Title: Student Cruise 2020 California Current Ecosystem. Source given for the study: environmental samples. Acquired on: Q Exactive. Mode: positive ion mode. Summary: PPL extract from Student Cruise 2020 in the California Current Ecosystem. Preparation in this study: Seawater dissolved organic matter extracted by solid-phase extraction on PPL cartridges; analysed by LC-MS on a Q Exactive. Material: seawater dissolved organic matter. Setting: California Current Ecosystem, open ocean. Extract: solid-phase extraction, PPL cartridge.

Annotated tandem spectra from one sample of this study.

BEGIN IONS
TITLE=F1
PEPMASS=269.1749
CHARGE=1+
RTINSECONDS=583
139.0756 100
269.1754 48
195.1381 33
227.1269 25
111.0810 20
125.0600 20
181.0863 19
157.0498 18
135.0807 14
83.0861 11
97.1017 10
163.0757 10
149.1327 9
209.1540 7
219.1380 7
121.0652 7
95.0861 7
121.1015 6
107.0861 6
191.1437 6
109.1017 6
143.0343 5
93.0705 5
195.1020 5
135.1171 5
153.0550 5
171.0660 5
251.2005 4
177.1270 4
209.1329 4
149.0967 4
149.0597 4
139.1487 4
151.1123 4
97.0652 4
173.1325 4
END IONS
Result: Composition C15H25O4+; not identified further. Confidence 0.99.
Assigned peaks: m/z 83.0861 C6H11+ | m/z 93.0705 C7H9+ | m/z 95.0861 C7H11+ | m/z 97.1017 C7H13+ | m/z 107.0861 C8H11+ | m/z 109.1017 C8H13+ | m/z 111.0810 C7H11O+ | m/z 121.0652 C8H9O+ | m/z 121.1015 C9H13+ | m/z 125.0600 C7H9O2+ | m/z 135.0807 C9H11O+ | m/z 135.1171 C10H15+ | m/z 139.0756 C8H11O2+ | m/z 143.0343 C6H7O4+ | m/z 149.1327 C11H17+ | m/z 153.0550 C8H9O3+ | m/z 157.0498 C7H9O4+ | m/z 171.0660 C8H11O4+ loss of C7H14 | m/z 181.0863 C10H13O3+ loss of C5H12O | m/z 191.1437 C13H19O+ loss of C2H6O3 | m/z 195.1020 C11H15O3+ loss of C4H10O | m/z 195.1381 C12H19O2+ loss of C3H6O2 | m/z 209.1540 C13H21O2+ loss of C2H4O2 | m/z 219.1380 C14H19O2+ loss of CH6O2 | m/z 269.1754 precursor

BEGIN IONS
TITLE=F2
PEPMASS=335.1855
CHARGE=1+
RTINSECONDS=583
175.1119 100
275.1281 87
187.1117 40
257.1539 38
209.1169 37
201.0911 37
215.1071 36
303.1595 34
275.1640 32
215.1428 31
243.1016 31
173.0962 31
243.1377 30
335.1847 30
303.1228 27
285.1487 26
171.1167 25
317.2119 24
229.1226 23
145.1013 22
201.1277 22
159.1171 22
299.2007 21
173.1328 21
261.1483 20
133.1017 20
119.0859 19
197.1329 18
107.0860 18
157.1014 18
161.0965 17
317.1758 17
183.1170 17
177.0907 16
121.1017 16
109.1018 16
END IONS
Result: Composition C19H27O5+; not identified further. Confidence 0.99.
Assigned peaks: m/z 107.0860 C8H11+ | m/z 109.1018 C8H13+ | m/z 119.0859 C9H11+ | m/z 121.1017 C9H13+ | m/z 133.1017 C10H13+ | m/z 145.1013 C11H13+ | m/z 157.1014 C12H13+ | m/z 159.1171 C12H15+ | m/z 161.0965 C11H13O+ | m/z 171.1167 C13H15+ | m/z 173.0962 C12H13O+ | m/z 173.1328 C13H17+ | m/z 175.1119 C12H15O+ | m/z 177.0907 C11H13O2+ | m/z 183.1170 C14H15+ | m/z 187.1117 C13H15O+ | m/z 197.1329 C15H17+ | m/z 201.0911 C13H13O2+ | m/z 201.1277 C14H17O+ | m/z 215.1071 C14H15O2+ | m/z 229.1226 C15H17O2+ | m/z 257.1539 C17H21O2+ loss of C2H6O3 | m/z 275.1281 C16H19O4+ loss of C3H8O | m/z 285.1487 C18H21O3+ loss of CH6O2 | m/z 303.1595 C18H23O4+ loss of CH4O | m/z 317.1758 C19H25O4+ loss of H2O | m/z 335.1847 precursor

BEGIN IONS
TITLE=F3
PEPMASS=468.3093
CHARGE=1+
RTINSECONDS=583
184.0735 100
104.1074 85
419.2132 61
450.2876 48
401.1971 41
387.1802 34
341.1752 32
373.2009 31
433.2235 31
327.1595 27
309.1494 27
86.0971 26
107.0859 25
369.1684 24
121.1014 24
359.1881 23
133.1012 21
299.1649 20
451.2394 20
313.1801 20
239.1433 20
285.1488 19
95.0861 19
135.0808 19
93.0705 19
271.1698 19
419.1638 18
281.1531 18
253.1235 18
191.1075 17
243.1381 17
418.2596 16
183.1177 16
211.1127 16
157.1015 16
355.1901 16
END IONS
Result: LPC 14:0, C22H46NO7P, [M+H]+; lysophosphatidylcholine by its class-specific fragments. Branching and the place of the chain on the backbone are not determined.
Assigned peaks: m/z 86.0971 C5H12N+ | m/z 93.0705 C7H9+ | m/z 95.0861 C7H11+ | m/z 104.1074 C5H14NO+ | m/z 107.0859 C8H11+ | m/z 121.1014 C9H13+ | m/z 133.1012 C10H13+ | m/z 135.0808 C9H11O+ | m/z 157.1015 C12H13+ | m/z 183.1177 C14H15+ | m/z 184.0735 C5H15NO4P+ | m/z 191.1075 C12H15O2+ | m/z 211.1127 C15H15O+ | m/z 239.1433 C17H19O+ | m/z 243.1381 C16H19O2+ | m/z 281.1531 C12H26O5P+ | m/z 355.1901 C15H32O7P+

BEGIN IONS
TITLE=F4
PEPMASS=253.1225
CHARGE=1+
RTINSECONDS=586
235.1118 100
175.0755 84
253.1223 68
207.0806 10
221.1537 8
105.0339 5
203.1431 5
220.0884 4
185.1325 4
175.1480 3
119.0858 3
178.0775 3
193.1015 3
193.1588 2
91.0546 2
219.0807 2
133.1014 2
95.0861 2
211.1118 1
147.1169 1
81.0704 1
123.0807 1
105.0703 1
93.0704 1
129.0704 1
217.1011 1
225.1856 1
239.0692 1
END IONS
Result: C17H17O2+; most likely C17H16O2 as [M+H]+. No structure assigned. Confidence 0.98.
Assigned peaks: m/z 105.0339 C7H5O+ | m/z 175.0755 C11H11O2+ loss of C6H6 | m/z 207.0806 C15H11O+ loss of C2H6O | m/z 235.1118 C17H15O+ loss of H2O | m/z 253.1223 precursor

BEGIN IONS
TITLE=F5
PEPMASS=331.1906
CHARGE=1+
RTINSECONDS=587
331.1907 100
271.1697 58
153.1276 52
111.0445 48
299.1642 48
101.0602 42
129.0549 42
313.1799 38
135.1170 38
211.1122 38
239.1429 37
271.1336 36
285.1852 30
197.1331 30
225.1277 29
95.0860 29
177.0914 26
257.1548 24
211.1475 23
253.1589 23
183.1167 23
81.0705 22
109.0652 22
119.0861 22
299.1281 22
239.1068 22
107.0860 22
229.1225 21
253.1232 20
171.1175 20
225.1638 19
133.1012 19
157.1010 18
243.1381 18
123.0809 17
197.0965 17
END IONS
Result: Composition C20H27O4+; not identified further. Confidence 1.00.
Assigned peaks: m/z 81.0705 C6H9+ | m/z 95.0860 C7H11+ | m/z 101.0602 C5H9O2+ | m/z 107.0860 C8H11+ | m/z 109.0652 C7H9O+ | m/z 111.0445 C6H7O2+ | m/z 119.0861 C9H11+ | m/z 123.0809 C8H11O+ | m/z 129.0549 C6H9O3+ | m/z 133.1012 C10H13+ | m/z 135.1170 C10H15+ | m/z 153.1276 C10H17O+ | m/z 157.1010 C12H13+ | m/z 171.1175 C13H15+ | m/z 177.0914 C11H13O2+ | m/z 183.1167 C14H15+ | m/z 197.0965 C14H13O+ | m/z 197.1331 C15H17+ | m/z 211.1122 C15H15O+ | m/z 225.1277 C16H17O+ | m/z 225.1638 C17H21+ | m/z 229.1225 C15H17O2+ | m/z 243.1381 C16H19O2+ loss of C4H8O2 | m/z 253.1232 C17H17O2+ loss of C3H10O2 | m/z 253.1589 C18H21O+ loss of C2H6O3 | m/z 257.1548 C17H21O2+ loss of C3H6O2 | m/z 271.1336 C17H19O3+ loss of C3H8O | m/z 271.1697 C18H23O2+ loss of C2H4O2 | m/z 285.1852 C19H25O2+ loss of CH2O2 | m/z 331.1907 precursor

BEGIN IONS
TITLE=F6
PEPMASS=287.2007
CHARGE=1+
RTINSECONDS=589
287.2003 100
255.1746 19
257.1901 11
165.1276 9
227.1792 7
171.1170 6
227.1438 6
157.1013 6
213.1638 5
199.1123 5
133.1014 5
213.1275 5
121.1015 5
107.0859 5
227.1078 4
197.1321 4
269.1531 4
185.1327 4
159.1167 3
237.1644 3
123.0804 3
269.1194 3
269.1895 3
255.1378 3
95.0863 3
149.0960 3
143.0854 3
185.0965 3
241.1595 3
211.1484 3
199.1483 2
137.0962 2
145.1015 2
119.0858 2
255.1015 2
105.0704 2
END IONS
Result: Composition C19H27O2+; not identified further. Confidence 1.00.
Assigned peaks: m/z 95.0863 C7H11+ | m/z 105.0704 C8H9+ | m/z 107.0859 C8H11+ | m/z 119.0858 C9H11+ | m/z 121.1015 C9H13+ | m/z 123.0804 C8H11O+ | m/z 133.1014 C10H13+ | m/z 137.0962 C9H13O+ | m/z 143.0854 C11H11+ | m/z 145.1015 C11H13+ | m/z 149.0960 C10H13O+ | m/z 157.1013 C12H13+ | m/z 159.1167 C12H15+ | m/z 165.1276 C11H17O+ | m/z 171.1170 C13H15+ | m/z 185.0965 C13H13O+ | m/z 185.1327 C14H17+ | m/z 199.1123 C14H15O+ loss of C5H12O | m/z 199.1483 C15H19+ loss of C4H8O2 | m/z 211.1484 C16H19+ loss of C3H8O2 | m/z 213.1275 C15H17O+ loss of C4H10O | m/z 213.1638 C16H21+ loss of C3H6O2 | m/z 227.1438 C16H19O+ loss of C3H8O | m/z 237.1644 C18H21+ loss of CH6O2 | m/z 241.1595 C17H21O+ loss of C2H6O | m/z 255.1746 C18H23O+ loss of CH4O | m/z 257.1901 C18H25O+ loss of CH2O | m/z 287.2003 precursor

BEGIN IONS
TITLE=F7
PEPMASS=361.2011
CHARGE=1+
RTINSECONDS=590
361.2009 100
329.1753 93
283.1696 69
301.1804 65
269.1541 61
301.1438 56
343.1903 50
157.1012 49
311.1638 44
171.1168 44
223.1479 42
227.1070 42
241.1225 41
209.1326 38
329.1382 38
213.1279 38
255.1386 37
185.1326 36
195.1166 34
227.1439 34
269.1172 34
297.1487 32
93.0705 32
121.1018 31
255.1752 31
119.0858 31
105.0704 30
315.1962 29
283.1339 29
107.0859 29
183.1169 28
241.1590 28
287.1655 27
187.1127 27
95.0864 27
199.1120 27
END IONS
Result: Composition C21H29O5+; not identified further. Confidence 0.99.
Assigned peaks: m/z 93.0705 C7H9+ | m/z 95.0864 C7H11+ | m/z 105.0704 C8H9+ | m/z 107.0859 C8H11+ | m/z 119.0858 C9H11+ | m/z 121.1018 C9H13+ | m/z 157.1012 C12H13+ | m/z 171.1168 C13H15+ | m/z 183.1169 C14H15+ | m/z 185.1326 C14H17+ | m/z 187.1127 C13H15O+ | m/z 199.1120 C14H15O+ | m/z 209.1326 C16H17+ | m/z 213.1279 C15H17O+ | m/z 227.1070 C15H15O2+ | m/z 227.1439 C16H19O+ | m/z 241.1225 C16H17O2+ | m/z 241.1590 C17H21O+ | m/z 255.1386 C17H19O2+ | m/z 255.1752 C18H23O+ | m/z 269.1541 C18H21O2+ loss of C3H8O3 | m/z 283.1339 C18H19O3+ loss of C3H10O2 | m/z 283.1696 C19H23O2+ loss of C2H6O3 | m/z 287.1655 C18H23O3+ loss of C3H6O2 | m/z 301.1438 C18H21O4+ loss of C3H8O | m/z 301.1804 C19H25O3+ loss of C2H4O2 | m/z 315.1962 C20H27O3+ loss of CH2O2 | m/z 329.1753 C20H25O4+ loss of CH4O | m/z 361.2009 precursor

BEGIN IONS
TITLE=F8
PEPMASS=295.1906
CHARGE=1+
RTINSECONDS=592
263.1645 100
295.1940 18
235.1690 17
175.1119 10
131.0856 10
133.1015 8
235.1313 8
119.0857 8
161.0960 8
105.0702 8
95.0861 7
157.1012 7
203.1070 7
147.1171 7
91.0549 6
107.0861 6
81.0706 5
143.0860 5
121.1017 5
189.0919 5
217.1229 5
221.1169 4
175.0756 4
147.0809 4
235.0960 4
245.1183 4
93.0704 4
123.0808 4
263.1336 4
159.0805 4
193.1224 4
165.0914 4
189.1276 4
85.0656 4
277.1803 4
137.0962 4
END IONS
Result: Composition C17H27O4+; not identified further. Confidence 1.00.
Assigned peaks: m/z 81.0706 C6H9+ | m/z 91.0549 C7H7+ | m/z 93.0704 C7H9+ | m/z 95.0861 C7H11+ | m/z 105.0702 C8H9+ | m/z 107.0861 C8H11+ | m/z 119.0857 C9H11+ | m/z 121.1017 C9H13+ | m/z 123.0808 C8H11O+ | m/z 131.0856 C10H11+ | m/z 133.1015 C10H13+ | m/z 143.0860 C11H11+ | m/z 147.0809 C10H11O+ | m/z 147.1171 C11H15+ | m/z 157.1012 C12H13+ | m/z 159.0805 C11H11O+ | m/z 161.0960 C11H13O+ | m/z 165.0914 C10H13O2+ | m/z 175.1119 C12H15O+ | m/z 189.1276 C13H17O+ | m/z 193.1224 C12H17O2+ | m/z 217.1229 C14H17O2+ loss of C3H10O2 | m/z 263.1645 C16H23O3+ loss of CH4O | m/z 295.1940 precursor

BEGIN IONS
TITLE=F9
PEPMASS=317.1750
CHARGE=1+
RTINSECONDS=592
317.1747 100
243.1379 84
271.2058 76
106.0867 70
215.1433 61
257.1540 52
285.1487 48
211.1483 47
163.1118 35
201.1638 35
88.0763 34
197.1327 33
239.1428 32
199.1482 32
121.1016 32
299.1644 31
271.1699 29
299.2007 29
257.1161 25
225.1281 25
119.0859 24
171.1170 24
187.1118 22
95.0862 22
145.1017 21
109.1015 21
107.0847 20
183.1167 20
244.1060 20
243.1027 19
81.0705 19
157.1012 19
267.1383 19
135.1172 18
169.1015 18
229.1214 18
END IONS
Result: Composition C19H25O4+; not identified further. Confidence 1.00.
Assigned peaks: m/z 81.0705 C6H9+ | m/z 95.0862 C7H11+ | m/z 109.1015 C8H13+ | m/z 119.0859 C9H11+ | m/z 121.1016 C9H13+ | m/z 135.1172 C10H15+ | m/z 145.1017 C11H13+ | m/z 157.1012 C12H13+ | m/z 163.1118 C11H15O+ | m/z 169.1015 C13H13+ | m/z 171.1170 C13H15+ | m/z 183.1167 C14H15+ | m/z 187.1118 C13H15O+ | m/z 197.1327 C15H17+ | m/z 199.1482 C15H19+ | m/z 201.1638 C15H21+ | m/z 211.1483 C16H19+ | m/z 215.1433 C15H19O+ | m/z 225.1281 C16H17O+ loss of C3H8O3 | m/z 243.1027 C15H15O3+ loss of C4H10O | m/z 243.1379 C16H19O2+ loss of C3H6O2 | m/z 257.1540 C17H21O2+ loss of C2H4O2 | m/z 267.1383 C18H19O2+ loss of CH6O2 | m/z 271.1699 C18H23O2+ loss of CH2O2 | m/z 285.1487 C18H21O3+ loss of CH4O | m/z 299.1644 C19H23O3+ loss of H2O | m/z 317.1747 precursor

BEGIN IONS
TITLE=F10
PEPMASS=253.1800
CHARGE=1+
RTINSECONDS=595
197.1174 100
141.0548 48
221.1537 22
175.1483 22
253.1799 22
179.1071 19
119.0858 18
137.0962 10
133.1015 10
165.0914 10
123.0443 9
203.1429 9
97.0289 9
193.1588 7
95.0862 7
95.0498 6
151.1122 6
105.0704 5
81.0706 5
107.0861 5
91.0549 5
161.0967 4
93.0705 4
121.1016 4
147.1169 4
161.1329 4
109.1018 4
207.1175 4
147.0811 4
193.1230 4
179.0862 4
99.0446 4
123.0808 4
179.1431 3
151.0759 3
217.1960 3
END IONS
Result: Composition C15H25O3+; not identified further. Confidence 1.00.
Assigned peaks: m/z 81.0706 C6H9+ | m/z 91.0549 C7H7+ | m/z 93.0705 C7H9+ | m/z 95.0498 C6H7O+ | m/z 95.0862 C7H11+ | m/z 97.0289 C5H5O2+ | m/z 105.0704 C8H9+ | m/z 107.0861 C8H11+ | m/z 119.0858 C9H11+ | m/z 121.1016 C9H13+ | m/z 123.0443 C7H7O2+ | m/z 133.1015 C10H13+ | m/z 137.0962 C9H13O+ | m/z 141.0548 C7H9O3+ | m/z 147.1169 C11H15+ | m/z 151.1122 C10H15O+ | m/z 161.1329 C12H17+ loss of C3H8O3 | m/z 165.0914 C10H13O2+ loss of C5H12O | m/z 175.1483 C13H19+ loss of C2H6O3 | m/z 179.1071 C11H15O2+ loss of C4H10O | m/z 193.1588 C13H21O+ loss of C2H4O2 | m/z 197.1174 C11H17O3+ loss of C4H8 | m/z 203.1429 C14H19O+ loss of CH6O2 | m/z 221.1537 C14H21O2+ loss of CH4O | m/z 253.1799 precursor

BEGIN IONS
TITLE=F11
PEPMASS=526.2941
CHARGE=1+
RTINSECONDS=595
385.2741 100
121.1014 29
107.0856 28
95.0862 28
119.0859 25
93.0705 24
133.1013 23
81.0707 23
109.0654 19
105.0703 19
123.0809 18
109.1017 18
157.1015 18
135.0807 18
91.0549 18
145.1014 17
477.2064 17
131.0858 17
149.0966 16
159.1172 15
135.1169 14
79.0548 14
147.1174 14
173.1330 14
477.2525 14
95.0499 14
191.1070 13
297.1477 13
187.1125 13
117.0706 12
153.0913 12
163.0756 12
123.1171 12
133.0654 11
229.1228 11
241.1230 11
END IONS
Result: Lipid: LPE 22:6 (C27H44NO7P, [M+H]+).
Assigned peaks: m/z 79.0548 C6H7+ | m/z 81.0707 C6H9+ | m/z 91.0549 C7H7+ | m/z 93.0705 C7H9+ | m/z 95.0499 C6H7O+ | m/z 95.0862 C7H11+ | m/z 105.0703 C8H9+ | m/z 107.0856 C8H11+ | m/z 109.0654 C7H9O+ | m/z 109.1017 C8H13+ | m/z 117.0706 C9H9+ | m/z 119.0859 C9H11+ | m/z 121.1014 C9H13+ | m/z 123.0809 C8H11O+ | m/z 123.1171 C9H15+ | m/z 131.0858 C10H11+ | m/z 133.0654 C9H9O+ | m/z 133.1013 C10H13+ | m/z 135.0807 C9H11O+ | m/z 135.1169 C10H15+ | m/z 145.1014 C11H13+ | m/z 147.1174 C11H15+ | m/z 149.0966 C10H13O+ | m/z 153.0913 C9H13O2+ | m/z 157.1015 C12H13+ | m/z 159.1172 C12H15+ | m/z 163.0756 C10H11O2+ | m/z 173.1330 C13H17+ | m/z 187.1125 C13H15O+ | m/z 191.1070 C12H15O2+ | m/z 229.1228 C15H17O2+ | m/z 241.1230 C16H17O2+ | m/z 297.1477 C12H26O6P+

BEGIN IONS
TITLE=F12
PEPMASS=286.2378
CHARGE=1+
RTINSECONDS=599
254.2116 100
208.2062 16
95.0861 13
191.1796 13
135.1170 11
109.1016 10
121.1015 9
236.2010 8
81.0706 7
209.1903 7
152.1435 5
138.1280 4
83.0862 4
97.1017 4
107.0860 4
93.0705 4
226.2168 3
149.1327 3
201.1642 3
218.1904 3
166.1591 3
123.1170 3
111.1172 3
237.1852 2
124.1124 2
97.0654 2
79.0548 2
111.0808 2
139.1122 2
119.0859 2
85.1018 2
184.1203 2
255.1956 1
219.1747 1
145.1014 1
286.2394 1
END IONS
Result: C16H32NO3+; most likely C16H31NO3 as [M+H]+. No structure assigned. Confidence 0.99.
Assigned peaks: m/z 81.0706 C6H9+ | m/z 83.0862 C6H11+ | m/z 95.0861 C7H11+ | m/z 97.1017 C7H13+ | m/z 107.0860 C8H11+ | m/z 109.1016 C8H13+ | m/z 121.1015 C9H13+ | m/z 135.1170 C10H15+ | m/z 138.1280 C9H16N+ | m/z 152.1435 C10H18N+ | m/z 191.1796 C14H23+ loss of C2H9NO3 | m/z 208.2062 C14H26N+ loss of C2H6O3 | m/z 209.1903 C14H25O+ loss of C2H7NO2 | m/z 236.2010 C15H26NO+ loss of CH6O2 | m/z 254.2116 C15H28NO2+ loss of CH4O | m/z 286.2394 precursor

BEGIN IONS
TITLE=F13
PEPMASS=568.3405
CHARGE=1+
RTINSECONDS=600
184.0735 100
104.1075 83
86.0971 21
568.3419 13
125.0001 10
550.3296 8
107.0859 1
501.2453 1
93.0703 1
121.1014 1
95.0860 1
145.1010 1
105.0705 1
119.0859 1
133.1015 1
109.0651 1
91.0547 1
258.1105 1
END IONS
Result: Level 3: LPC 22:6 | C30H50NO7P | [M+H]+.
Assigned peaks: m/z 86.0971 C5H12N+ | m/z 104.1075 C5H14NO+ | m/z 125.0001 C2H6O4P+ | m/z 184.0735 C5H15NO4P+ | m/z 568.3419 precursor

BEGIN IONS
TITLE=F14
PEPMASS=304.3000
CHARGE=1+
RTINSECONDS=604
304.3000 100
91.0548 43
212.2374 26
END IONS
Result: Benzododecinium, CCCCCCCCCCCC[N+](C)(C)Cc1ccccc1 or a close isomer (C21H38N, [M]+). Confidence 0.97.
Possible structures for C21H38N [M]+ (probability): 97% Benzododecinium, CCCCCCCCCCCC[N+](C)(C)Cc1ccccc1 | 3% not listed
Assigned peaks: m/z 91.0548 C7H7+ | m/z 212.2374 C14H30N+ loss of C7H8 | m/z 304.3000 precursor

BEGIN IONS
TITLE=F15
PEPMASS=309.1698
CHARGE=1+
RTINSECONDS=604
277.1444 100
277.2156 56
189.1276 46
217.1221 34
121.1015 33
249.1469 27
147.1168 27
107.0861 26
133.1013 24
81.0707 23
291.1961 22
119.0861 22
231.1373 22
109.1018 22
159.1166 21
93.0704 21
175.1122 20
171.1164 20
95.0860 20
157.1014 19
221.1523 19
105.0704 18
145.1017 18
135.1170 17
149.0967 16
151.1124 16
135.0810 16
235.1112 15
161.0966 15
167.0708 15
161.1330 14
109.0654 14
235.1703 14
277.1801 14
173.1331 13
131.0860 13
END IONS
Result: Composition C17H25O5+; not identified further. Confidence 0.99.
Assigned peaks: m/z 81.0707 C6H9+ | m/z 93.0704 C7H9+ | m/z 95.0860 C7H11+ | m/z 105.0704 C8H9+ | m/z 107.0861 C8H11+ | m/z 109.0654 C7H9O+ | m/z 109.1018 C8H13+ | m/z 119.0861 C9H11+ | m/z 121.1015 C9H13+ | m/z 131.0860 C10H11+ | m/z 133.1013 C10H13+ | m/z 135.0810 C9H11O+ | m/z 135.1170 C10H15+ | m/z 145.1017 C11H13+ | m/z 147.1168 C11H15+ | m/z 149.0967 C10H13O+ | m/z 151.1124 C10H15O+ | m/z 157.1014 C12H13+ | m/z 159.1166 C12H15+ | m/z 161.0966 C11H13O+ | m/z 161.1330 C12H17+ | m/z 167.0708 C9H11O3+ | m/z 173.1331 C13H17+ | m/z 175.1122 C12H15O+ | m/z 189.1276 C13H17O+ | m/z 235.1703 C15H23O2+ loss of C2H2O3 | m/z 277.1444 C16H21O4+ loss of CH4O

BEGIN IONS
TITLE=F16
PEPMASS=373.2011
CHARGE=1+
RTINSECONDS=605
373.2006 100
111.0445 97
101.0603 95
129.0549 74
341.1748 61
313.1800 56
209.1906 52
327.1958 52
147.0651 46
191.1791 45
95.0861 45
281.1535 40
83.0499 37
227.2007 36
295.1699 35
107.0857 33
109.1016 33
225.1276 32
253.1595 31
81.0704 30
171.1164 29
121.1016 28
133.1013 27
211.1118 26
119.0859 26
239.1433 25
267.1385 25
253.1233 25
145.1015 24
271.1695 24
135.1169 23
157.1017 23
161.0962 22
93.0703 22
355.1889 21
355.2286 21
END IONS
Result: Composition C22H29O5+; not identified further. Confidence 1.00.
Assigned peaks: m/z 81.0704 C6H9+ | m/z 83.0499 C5H7O+ | m/z 93.0703 C7H9+ | m/z 95.0861 C7H11+ | m/z 101.0603 C5H9O2+ | m/z 107.0857 C8H11+ | m/z 109.1016 C8H13+ | m/z 111.0445 C6H7O2+ | m/z 119.0859 C9H11+ | m/z 121.1016 C9H13+ | m/z 129.0549 C6H9O3+ | m/z 133.1013 C10H13+ | m/z 135.1169 C10H15+ | m/z 145.1015 C11H13+ | m/z 147.0651 C6H11O4+ | m/z 157.1017 C12H13+ | m/z 161.0962 C11H13O+ | m/z 209.1906 C14H25O+ | m/z 211.1118 C15H15O+ | m/z 225.1276 C16H17O+ | m/z 239.1433 C17H19O+ | m/z 253.1233 C17H17O2+ | m/z 253.1595 C18H21O+ | m/z 267.1385 C18H19O2+ | m/z 271.1695 C18H23O2+ | m/z 295.1699 C20H23O2+ loss of C2H6O3 | m/z 327.1958 C21H27O3+ loss of CH2O2 | m/z 373.2006 precursor

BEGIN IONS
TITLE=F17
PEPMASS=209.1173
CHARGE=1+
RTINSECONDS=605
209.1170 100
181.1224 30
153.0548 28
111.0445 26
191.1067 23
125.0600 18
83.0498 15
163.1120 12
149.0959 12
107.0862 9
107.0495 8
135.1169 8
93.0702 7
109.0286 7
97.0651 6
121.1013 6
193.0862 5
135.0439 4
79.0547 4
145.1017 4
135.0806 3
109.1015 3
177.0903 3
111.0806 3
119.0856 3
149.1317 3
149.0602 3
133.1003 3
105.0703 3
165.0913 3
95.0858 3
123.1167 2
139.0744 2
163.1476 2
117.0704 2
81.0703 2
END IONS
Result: Composition C12H17O3+; not identified further. Confidence 1.00.
Assigned peaks: m/z 79.0547 C6H7+ | m/z 81.0703 C6H9+ | m/z 83.0498 C5H7O+ | m/z 93.0702 C7H9+ | m/z 95.0858 C7H11+ | m/z 97.0651 C6H9O+ | m/z 105.0703 C8H9+ | m/z 107.0495 C7H7O+ | m/z 107.0862 C8H11+ | m/z 109.0286 C6H5O2+ | m/z 109.1015 C8H13+ | m/z 111.0445 C6H7O2+ loss of C6H10O | m/z 111.0806 C7H11O+ loss of C5H6O2 | m/z 117.0704 C9H9+ loss of C3H8O3 | m/z 119.0856 C9H11+ loss of C3H6O3 | m/z 121.1013 C9H13+ loss of C3H4O3 | m/z 123.1167 C9H15+ loss of C3H2O3 | m/z 125.0600 C7H9O2+ loss of C5H8O | m/z 135.0439 C8H7O2+ loss of C4H10O | m/z 135.0806 C9H11O+ loss of C3H6O2 | m/z 135.1169 C10H15+ loss of C2H2O3 | m/z 145.1017 C11H13+ loss of CH2O2 + H2O | m/z 149.0602 C9H9O2+ loss of C3H8O | m/z 149.0959 C10H13O+ loss of C2H4O2 | m/z 153.0548 C8H9O3+ loss of C4H8 | m/z 163.1120 C11H15O+ loss of CH2O2 | m/z 165.0913 C10H13O2+ loss of C2H4O | m/z 181.1224 C11H17O2+ loss of CO | m/z 191.1067 C12H15O2+ loss of H2O | m/z 193.0862 C11H13O3+ loss of CH4 | m/z 209.1170 precursor

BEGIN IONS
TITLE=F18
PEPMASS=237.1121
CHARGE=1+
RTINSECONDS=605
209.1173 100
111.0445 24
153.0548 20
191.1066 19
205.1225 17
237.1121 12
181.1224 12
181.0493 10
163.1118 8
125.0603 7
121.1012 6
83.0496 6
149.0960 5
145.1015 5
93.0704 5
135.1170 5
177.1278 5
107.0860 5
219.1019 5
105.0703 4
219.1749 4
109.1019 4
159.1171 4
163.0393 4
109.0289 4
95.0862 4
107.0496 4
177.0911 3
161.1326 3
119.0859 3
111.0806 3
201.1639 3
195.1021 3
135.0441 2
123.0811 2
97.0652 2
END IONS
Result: Composition C13H17O4+; not identified further. Confidence 0.99.
Possible structures for C13H16O4 [M+H]+ (probability): 11% CC1(C)CC(=O)C2=C(C1)OC1OC(=O)CC21C | 6% CC1(C)CC(=O)C2=C(C1)OC1(CCC(=O)O1)C2 | 83% not listed
Assigned peaks: m/z 83.0496 C5H7O+ | m/z 93.0704 C7H9+ | m/z 105.0703 C8H9+ | m/z 107.0860 C8H11+ | m/z 109.1019 C8H13+ | m/z 111.0445 C6H7O2+ | m/z 121.1012 C9H13+ | m/z 125.0603 C7H9O2+ | m/z 135.1170 C10H15+ | m/z 145.1015 C11H13+ loss of C2H4O4 | m/z 149.0960 C10H13O+ loss of C3H4O3 | m/z 153.0548 C8H9O3+ loss of C5H8O | m/z 163.1118 C11H15O+ loss of C2H2O3 | m/z 181.0493 C9H9O4+ loss of C4H8 | m/z 181.1224 C11H17O2+ loss of C2O2 | m/z 191.1066 C12H15O2+ loss of CH2O2 | m/z 209.1173 C12H17O3+ loss of CO | m/z 219.1019 C13H15O3+ loss of H2O | m/z 237.1121 precursor
